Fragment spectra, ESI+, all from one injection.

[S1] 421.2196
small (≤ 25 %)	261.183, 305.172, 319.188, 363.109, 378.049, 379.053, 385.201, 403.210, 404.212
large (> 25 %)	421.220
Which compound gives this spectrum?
C21H34NaO7+; most likely C21H34O7 as [M+Na]+. No structure assigned. Estimated probability 0.97. RT 3.7 min.
Annotated peaks: 261.183 C15H26NaO2+; 305.172 C16H26NaO4+; 319.188 C17H28NaO4+; 403.210 C21H32NaO6+ (H2O lost); 421.220 precursor

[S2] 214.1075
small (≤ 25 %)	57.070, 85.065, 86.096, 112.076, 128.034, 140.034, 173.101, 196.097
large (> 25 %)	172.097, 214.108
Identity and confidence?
The ion is C10H16NO4+. Estimated probability 1.00. RT 3.7 min.
Annotated peaks: 57.070 C4H9+; 85.065 C5H9O+; 86.096 C5H12N+; 112.076 C6H10NO+; 128.034 C5H6NO3+ (C5H10O lost); 140.034 C6H6NO3+ (C4H10O lost); 172.097 C8H14NO3+ (C2H2O lost); 196.097 C10H14NO3+ (H2O lost); 214.108 precursor

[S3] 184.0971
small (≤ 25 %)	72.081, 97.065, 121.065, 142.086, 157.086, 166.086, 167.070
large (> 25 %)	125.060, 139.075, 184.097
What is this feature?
C9H14NO3+; most likely C9H13NO3 as [M+H]+. No structure assigned. Estimated probability 0.93. RT 3.8 min.
Annotated peaks: 72.081 C4H10N+; 97.065 C6H9O+ (C3H5NO2 lost); 121.065 C8H9O+ (CH5NO2 lost); 125.060 C7H9O2+ (C2H5NO lost); 139.075 C8H11O2+ (CH3NO lost); 142.086 C7H12NO2+ (C2H2O lost); 157.086 C8H13O3+ (HCN lost); 166.086 C9H12NO2+ (H2O lost); 167.070 C9H11O3+ (NH3 lost); 184.097 precursor
Structure candidates for C9H13NO3 [M+H]+, most likely first: 3-Aipta, CC(=O)C1=C(O)C(C(C)C)NC1=O: 15%; other: 85%

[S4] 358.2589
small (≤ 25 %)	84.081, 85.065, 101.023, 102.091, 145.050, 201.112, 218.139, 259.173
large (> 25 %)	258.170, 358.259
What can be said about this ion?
C19H36NO5+; most likely C19H35NO5 as [M+H]+. No structure assigned. Estimated probability 0.99. RT 3.7 min.
Annotated peaks: 84.081 C5H10N+; 85.065 C5H9O+; 101.023 C4H5O3+; 102.091 C5H12NO+; 145.050 C6H9O4+; 201.112 C10H17O4+; 218.139 C10H20NO4+; 258.170 C13H24NO4+; 358.259 precursor
Structure candidates for C19H35NO5 [M+H]+, most likely first: CCCCOC(=O)CCC(=O)OCCN1C(C)(C)CC(O)CC1(C)C (in silico): 20%; CC(C)COC(=O)CCC(=O)OCCN1C(C)(C)CC(O)CC1(C)C (in silico): 3%; other: 77%

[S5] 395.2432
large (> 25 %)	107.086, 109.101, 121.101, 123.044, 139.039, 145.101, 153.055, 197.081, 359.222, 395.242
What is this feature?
The ion is C22H35O6+. Estimated probability 1.00. RT 3.8 min.
Annotated peaks: 107.086 C8H11+; 109.101 C8H13+; 121.101 C9H13+; 123.044 C7H7O2+; 139.039 C7H7O3+; 145.101 C11H13+; 153.055 C8H9O3+; 197.081 C10H13O4+; 359.222 C22H31O4+ (2 H2O lost); 395.242 precursor

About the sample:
Sample origin: Alternaria
Instrument: Q Exactive
This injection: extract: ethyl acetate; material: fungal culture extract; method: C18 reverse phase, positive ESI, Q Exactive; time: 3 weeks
Title: Chemical and Genetic Fungal Diversity
